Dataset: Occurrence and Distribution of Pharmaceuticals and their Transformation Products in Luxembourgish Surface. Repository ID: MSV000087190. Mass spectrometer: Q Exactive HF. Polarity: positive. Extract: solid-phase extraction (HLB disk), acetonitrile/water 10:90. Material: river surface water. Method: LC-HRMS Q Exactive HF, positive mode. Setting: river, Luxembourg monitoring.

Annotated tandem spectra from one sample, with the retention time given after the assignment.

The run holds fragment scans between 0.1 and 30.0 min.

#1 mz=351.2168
81.070 = 23.6 (C6H9+); 93.070 = 16.8 (C7H9+); 95.086 = 23.7 (C7H11+); 107.086 = 34.1 (C8H11+); 109.101 = 26.4 (C8H13+); 121.102 = 18.9 (C9H13+); 123.117 = 22.1 (C9H15+); 145.102 = 18.7 (C11H13+); 147.117 = 14.5 (C11H15+); 159.117 = 18.0 (C12H15+ loss of C8H16O5); 167.107 = 82.1 (C10H15O2+ loss of C10H16O3); 241.196 = 15.7 (C18H25+ loss of C2H6O5); 243.212 = 19.7 (C18H27+ loss of C2H4O5); 287.201 = 76.5 (C19H27O2+ loss of CH2O2 + H2O); 305.156 = 19.6; 305.193 = 42.3; 305.212 = 16.7 (C19H29O3+ loss of CH2O2); 333.114 = 43.5; 333.151 = 34.2; 333.188 = 67.0; 333.206 = 26.5 (C20H29O4+ loss of H2O); 351.216 = 100.0 (C20H31O5+ precursor)
Annotation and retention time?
Ion C20H31O5+, likely [M+H]+ of C20H30O5; structure open. Confidence 0.93. Elutes at 18.06 min.

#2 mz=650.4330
59.049 = 6.6 (C3H7O+); 87.044 = 28.2 (C4H7O2+); 89.060 = 100.0 (C4H9O2+); 103.039 = 4.6 (C4H7O3+); 131.071 = 5.1 (C6H11O3+); 133.086 = 46.9 (C6H13O3+); 177.112 = 6.1 (C8H17O4+)
Annotation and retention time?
Ion C29H64NO14+, likely [M+NH4]+ of C29H60O14; structure open. Class: Organooxygen compounds. Confidence 0.92. Elutes at 14.91 min.

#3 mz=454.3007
59.049 = 61.8 (C3H7O+); 103.076 = 17.8 (C5H11O2+); 115.076 = 13.5 (C6H11O2+); 117.091 = 5.7 (C6H13O2+); 131.070 = 100.0 (C6H11O3+)
What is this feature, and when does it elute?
Tentative composition C21H44NO9+. Confidence 0.64. Elutes at 16.48 min.

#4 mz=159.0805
105.070 = 1.4 (C8H9+ loss of C3H2O); 117.070 = 5.1 (C9H9+ loss of C2H2O); 131.086 = 30.3 (C10H11+ loss of CO); 141.070 = 6.7 (C11H9+ loss of H2O); 144.057 = 3.6 (C10H8O+•); 144.094 = 2.3; 159.081 = 100.0 (C11H11O+ precursor)
What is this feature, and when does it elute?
Composition C11H11O+; not identified further. Confidence 0.99. Elutes at 18.47 min.

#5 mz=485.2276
89.060 = 13.4 (C4H9O2+); 185.115 = 21.0 (C8H18NaO3+); 341.113 = 100.0 (C14H23NaO6P+ loss of C8H16O2); 397.175 = 15.5 (C18H31NaO6P+ loss of C4H8O2); 485.228 = 37.6 (C22H39NaO8P+ precursor)
What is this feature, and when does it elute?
Ion C22H39NaO8P+, likely [M+Na]+ of C22H39O8P; structure open. Class: Organic phosphoric acids and derivatives. Confidence 0.95. Elutes at 18.94 min.
Candidates for C22H39O8P [M+Na]+, with the chance of each: CCCCOCCOCCOP(=O)(OCCOCCOCCCC)Oc1ccccc1 (in silico): 21%; something else: 79%

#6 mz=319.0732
121.029 = 5.0 (C7H5O2+ loss of C10H11ClO2); 138.995 = 14.3 (C7H4ClO+ (*C(=O)c1ccc(Cl)cc1)); 233.037 = 100.0 (C13H10ClO2+ (*Oc1ccc(C(=O)c2ccc(Cl)cc2)cc1)); 301.217 = 4.2
Which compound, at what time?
Best structure, with high confidence: Fenofibric acid, CC(C)(Oc1ccc(C(=O)c2ccc(Cl)cc2)cc1)C(=O)O (C17H15ClO4, [M+H]+). Confidence 0.92. Elutes at 18.42 min.
Candidates for C17H15ClO4 [M+H]+, with the chance of each: Fenofibric acid, CC(C)(Oc1ccc(C(=O)c2ccc(Cl)cc2)cc1)C(=O)O: 92%; something else: 8%

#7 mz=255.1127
147.055 = 100.0 (C8H7N2O+ loss of C7H8O); 241.050 = 4.0; 255.113 = 17.5 (C15H15N2O2+ precursor)
Identity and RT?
Tentative composition C15H15N2O2+. Confidence 0.66. Elutes at 16.04 min.

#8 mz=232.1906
57.070 = 6.9 (C4H9+ loss of C8H17NO3); 70.065 = 8.3 (C4H8N+ loss of C8H18O3); 88.076 = 100.0 (C4H10NO+ loss of C8H16O2); 105.034 = 13.9; 106.086 = 82.9 (C4H12NO2+ loss of C8H14O); 171.138 = 51.9 (C10H19O2+ loss of C2H7NO); 204.081 = 11.7; 232.191 = 9.9 (C12H26NO3+ precursor)
Which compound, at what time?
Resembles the [M+H]+ spectrum of Lauryl diethanolamide (CCCCCCCCCCCC(=O)N(CCO)CCO, m/z 288.2533); the precursor differs by -C4H8. That gives C12H25NO3 ([M+H]+). Likely change: C4H8 fewer (shorter chain). The link is tentative. Elutes at 16.31 min.

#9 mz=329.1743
145.101 = 3.3 (C11H13+ loss of C9H12O4); 157.101 = 3.4 (C12H13+ loss of C8H12O4); 171.117 = 3.3 (C13H15+ loss of C7H10O4); 213.091 = 3.3 (C14H13O2+ loss of C6H12O2); 223.148 = 3.5 (C17H19+ loss of C3H6O4); 237.127 = 5.0 (C17H17O+ loss of C3H8O3); 251.107 = 4.2 (C17H15O2+ loss of C3H10O2); 251.144 = 3.2 (C18H19O+ loss of C2H6O3); 255.138 = 4.3 (C17H19O2+ loss of C3H6O2); 265.123 = 5.6 (C18H17O2+ loss of C2H8O2); 265.159 = 6.5 (C19H21O+ loss of CH2O2 + H2O); 269.117 = 5.9 (C17H17O3+ loss of C3H8O); 269.154 = 7.9 (C18H21O2+ loss of C2H4O2); 283.132 = 6.9 (C18H19O3+ loss of C2H6O); 283.170 = 9.9 (C19H23O2+ loss of CH2O2); 293.154 = 11.9 (C20H21O2+ loss of 2 H2O); 297.113 = 3.3; 297.149 = 3.6 (C19H21O3+ loss of CH4O); 311.129 = 10.2; 311.164 = 14.4 (C20H23O3+ loss of H2O); 311.199 = 3.8; 329.175 = 100.0 (C20H25O4+ precursor)
Annotation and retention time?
Composition C20H25O4+; not identified further. Confidence 0.98. Elutes at 15.57 min.

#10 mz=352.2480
95.086 = 9.1 (C7H11+); 109.101 = 38.4 (C8H13+); 121.101 = 6.1 (C9H13+); 123.117 = 4.4 (C9H15+); 135.117 = 10.6 (C10H15+); 137.096 = 6.2 (C9H13O+); 139.112 = 5.9 (C9H15O+); 147.117 = 6.0 (C11H15+); 149.096 = 100.0 (C10H13O+); 161.096 = 5.8 (C11H13O+ loss of C9H21NO3); 163.112 = 9.6 (C11H15O+ loss of C9H19NO3); 167.107 = 18.3 (C10H15O2+ loss of C10H19NO2); 175.112 = 17.1 (C12H15O+ loss of C8H19NO3); 189.128 = 22.0 (C13H17O+ loss of C7H17NO3); 193.123 = 6.3 (C12H17O2+ loss of C8H17NO2); 229.159 = 12.1; 243.211 = 5.9 (C18H27+ loss of C2H7NO4); 253.195 = 17.1 (C19H25+ loss of CH9NO4); 271.206 = 89.6 (C19H27O+ loss of CH7NO3); 289.216 = 18.1 (C19H29O2+ loss of CH5NO2); 299.201 = 5.2 (C20H27O2+ loss of 2 H2O + NH3); 334.191 = 7.7
Annotation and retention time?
Ion C20H34NO4+, likely [M+NH4]+ of C20H30O4; structure open. Class: Prenol lipids. Confidence 0.97. Elutes at 18.31 min.

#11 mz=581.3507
73.028 = 2.7 (C3H5O2+); 73.065 = 1.5 (C4H9O+); 80.055 = 3.5; 87.044 = 3.8 (C4H7O2+); 89.060 = 19.3 (C4H9O2+); 102.068 = 4.1; 117.091 = 0.8 (C6H13O2+); 124.081 = 2.3; 133.086 = 10.6 (C6H13O3+); 146.094 = 0.9; 177.113 = 2.5 (C8H17O4+); 581.352 = 100.0 (C26H54NaO12+ precursor)
Which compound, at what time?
Ion C26H54NaO12+, likely [M+Na]+ of C26H54O12; structure open. This ion alone may not settle the call. Confidence 0.90. Elutes at 15.36 min.

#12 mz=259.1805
157.101 = 10.4 (C12H13+ loss of C4H10N2O); 171.117 = 5.9 (C13H15+ loss of C3H8N2O); 175.087 = 100.0 (C10H11N2O+ loss of C6H12); 199.112 = 12.8 (C14H15O+ loss of C2H8N2); 227.107 = 10.2; 241.159 = 4.4; 259.181 = 8.0 (C16H23N2O+ precursor)
Identity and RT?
Tentative composition C16H23N2O+. Confidence 0.61. Elutes at 18.87 min.
Candidates for C16H22N2O [M+H]+, with the chance of each: CCC(C)C(C)Nc1cc(OC)cc2cccnc12 (in silico): 13%; something else: 87%

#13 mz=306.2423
58.065 = 6.5 (C3H8N+); 91.054 = 29.4 (C7H7+); 214.180 = 24.9 (C12H24NO2+ loss of C7H8); 306.243 = 100.0 (C19H32NO2+ precursor)
Identity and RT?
Composition C19H32NO2+; not identified further. Confidence 1.00. Elutes at 14.11 min.

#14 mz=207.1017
95.086 = 4.3 (C7H11+ loss of C5H4O3); 105.070 = 4.5 (C8H9+ loss of C4H6O3); 107.086 = 4.5 (C8H11+ loss of C4H4O3); 115.054 = 4.3 (C9H7+ loss of C3H8O3); 119.086 = 10.9 (C9H11+ loss of C3H4O3); 121.101 = 3.8 (C9H13+ loss of C3H2O3); 123.081 = 4.0 (C8H11O+ loss of C4H4O2); 133.101 = 7.4 (C10H13+ loss of C2H2O3); 143.049 = 4.5 (C10H7O+ loss of C2H8O2); 147.081 = 16.8 (C10H11O+ loss of C2H4O2); 147.117 = 25.3; 149.096 = 3.4 (C10H13O+ loss of C2H2O2); 151.076 = 3.1 (C9H11O2+ loss of C3H4O); 151.112 = 3.1 (C10H15O+ loss of C2O2); 161.096 = 3.4 (C11H13O+ loss of CH2O2); 161.133 = 18.4; 165.128 = 3.9; 175.076 = 37.9 (C11H11O2+ loss of CH4O); 179.143 = 5.3; 189.128 = 12.7; 189.164 = 7.8; 207.102 = 100.0 (C12H15O3+ precursor)
Which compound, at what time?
Composition C12H15O3+; not identified further. Confidence 0.99. Elutes at 17.13 min.

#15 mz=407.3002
57.034 = 100.0 (C3H5O+); 59.049 = 31.5 (C3H7O+); 69.070 = 6.8 (C5H9+); 81.070 = 10.9 (C6H9+); 93.070 = 4.8 (C7H9+); 95.086 = 11.9 (C7H11+); 97.065 = 4.6 (C6H9O+); 99.081 = 13.7 (C6H11O+); 107.086 = 5.2 (C8H11+); 109.102 = 7.0 (C8H13+); 115.076 = 7.9 (C6H11O2+); 119.086 = 4.9 (C9H11+); 121.102 = 8.4 (C9H13+); 145.101 = 4.9 (C11H13+); 149.133 = 6.5 (C11H17+); 157.122 = 11.0 (C9H17O2+); 159.117 = 5.7 (C12H15+); 161.133 = 4.8 (C12H17+); 309.240 = 7.4; 375.215 = 8.6; 389.174 = 10.9; 389.212 = 6.1
Identity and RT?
Composition C21H43O7+; not identified further. This ion alone may not settle the call. Confidence 0.91. Elutes at 18.14 min.

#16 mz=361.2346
69.070 = 2.7 (C5H9+); 81.070 = 4.8 (C6H9+); 95.086 = 6.5 (C7H11+); 105.070 = 2.5 (C8H9+); 107.086 = 4.0 (C8H11+); 109.101 = 4.7 (C8H13+); 119.086 = 2.7 (C9H11+); 121.101 = 2.7 (C9H13+); 123.117 = 3.0 (C9H15+); 135.117 = 3.4 (C10H15+); 145.101 = 3.7 (C11H13+); 147.117 = 3.3 (C11H15+); 161.133 = 2.4 (C12H17+); 301.216 = 3.4 (C20H29O2+ loss of H5NaO2); 315.177 = 3.2; 315.196 = 3.1; 315.232 = 3.0; 325.216 = 3.7; 343.171 = 5.9; 343.192 = 8.2; 343.225 = 51.5 (C20H32NaO3+ loss of H2O); 361.235 = 100.0 (C20H34NaO4+ precursor)
Which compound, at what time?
Ion C20H34NaO4+, likely [M+Na]+ of C20H34O4; structure open. Confidence 0.99. Elutes at 18.10 min.

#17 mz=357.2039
81.070 = 2.0 (C6H9+); 95.086 = 3.0 (C7H11+); 107.086 = 2.7 (C8H11+); 109.101 = 3.0 (C8H13+); 121.101 = 2.2 (C9H13+); 123.117 = 2.0 (C9H15+); 133.101 = 1.8 (C10H13+); 135.117 = 1.7 (C10H15+); 185.027 = 2.9; 199.042 = 2.8; 293.191 = 1.8; 297.186 = 4.0 (C20H25O2+ loss of H5NaO2); 311.201 = 4.4; 321.185 = 2.8; 325.144 = 1.7; 325.180 = 4.0; 339.140 = 1.9; 339.161 = 3.3; 339.194 = 8.4 (C20H28NaO3+ loss of H2O); 339.232 = 3.2; 343.192 = 3.2; 357.204 = 100.0 (C20H30NaO4+ precursor)
Annotation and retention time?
Ion C20H30NaO4+, likely [M+Na]+ of C20H30O4; structure open. Confidence 0.93. Elutes at 18.14 min.

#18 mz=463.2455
55.055 = 4.2 (C4H7+); 57.070 = 15.8 (C4H9+); 73.065 = 5.4 (C4H9O+); 89.060 = 100.0 (C4H9O2+); 101.096 = 7.6 (C6H13O+); 145.123 = 14.8 (C8H17O2+)
Annotation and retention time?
Composition C22H40O8P+; not identified further. Confidence 0.91. Elutes at 18.95 min.

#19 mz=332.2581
109.101 = 12.3 (C8H13+); 123.117 = 44.0 (C9H15+); 133.101 = 5.6 (C10H13+ loss of C11H21NO2); 135.117 = 8.2 (C10H15+ loss of C11H19NO2); 137.133 = 4.8 (C10H17+ loss of C11H17NO2); 147.117 = 4.7 (C11H15+ loss of C10H19NO2); 149.133 = 12.9 (C11H17+ loss of C10H17NO2); 161.133 = 6.0 (C12H17+ loss of C9H17NO2); 167.107 = 4.6 (C10H15O2+ loss of C11H19N); 173.133 = 15.3 (C13H17+ loss of C8H17NO2); 179.107 = 5.3 (C11H15O2+ loss of C10H19N); 193.123 = 9.8 (C12H17O2+ loss of C9H17N); 207.138 = 7.2 (C13H19O2+ loss of C8H15N); 245.154 = 5.1 (C16H21O2+ loss of C5H13N); 255.211 = 9.8 (C19H27+ loss of C2H7NO2); 257.227 = 20.6 (C19H29+ loss of C2H5NO2); 269.226 = 7.1 (C20H29+ loss of CH5NO2); 285.221 = 7.5 (C20H29O+ loss of CH5NO); 301.216 = 9.7 (C20H29O2+ loss of CH5N); 303.232 = 100.0 (C20H31O2+ loss of CH3N); 315.232 = 31.3 (C21H31O2+ loss of NH3); 332.259 = 39.4 (C21H34NO2+ precursor)
What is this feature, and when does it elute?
Composition C21H34NO2+; not identified further. Confidence 0.98. Elutes at 16.49 min.

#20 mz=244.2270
57.034 = 0.9 (C3H5O+ loss of C11H25NO); 58.065 = 13.3 (C3H8N+ loss of C11H22O2); 62.060 = 3.0 (C2H8NO+ loss of C12H22O); 95.086 = 0.6 (C7H11+ loss of C7H19NO2); 126.091 = 0.5 (C7H12NO+ loss of C7H18O); 156.175 = 1.3 (C10H22N+ loss of C4H8O2); 170.190 = 0.7 (C11H24N+ loss of C3H6O2); 198.092 = 0.8; 198.136 = 0.5; 200.093 = 1.2; 226.086 = 0.8; 226.123 = 0.6; 226.217 = 2.7 (C14H28NO+ loss of H2O); 244.227 = 100.0 (C14H30NO2+ precursor)
What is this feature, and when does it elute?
Ion C14H30NO2+, likely [M+H]+ of C14H29NO2; structure open. Confidence 0.72. Elutes at 14.39 min.

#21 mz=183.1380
55.055 = 20.7 (C4H7+ loss of C7H12O2); 69.070 = 18.4 (C5H9+ loss of C6H10O2); 73.028 = 10.1 (C3H5O2+ loss of C8H14); 81.070 = 12.8 (C6H9+ loss of C5H10O2); 93.070 = 9.9 (C7H9+ loss of C4H10O2); 95.086 = 21.6 (C7H11+ loss of C4H8O2); 97.101 = 13.8 (C7H13+ loss of C4H6O2); 99.044 = 50.4 (C5H7O2+ loss of C6H12); 109.101 = 9.4 (C8H13+ loss of C3H6O2); 113.060 = 8.0 (C6H9O2+ loss of C5H10); 121.101 = 14.1 (C9H13+ loss of C2H6O2); 123.081 = 10.9 (C8H11O+ loss of C3H8O); 123.117 = 27.1 (C9H15+ loss of C2H4O2); 137.096 = 8.2 (C9H13O+ loss of C2H6O); 137.133 = 7.9 (C10H17+ loss of CH2O2); 139.112 = 9.6 (C9H15O+ loss of C2H4O); 141.070 = 9.7; 151.028 = 16.2; 155.086 = 36.4; 165.091 = 10.0; 168.094 = 16.4; 183.138 = 100.0 (C11H19O2+ precursor)
Annotation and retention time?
Composition C11H19O2+; not identified further. Confidence 0.98. Elutes at 16.56 min.
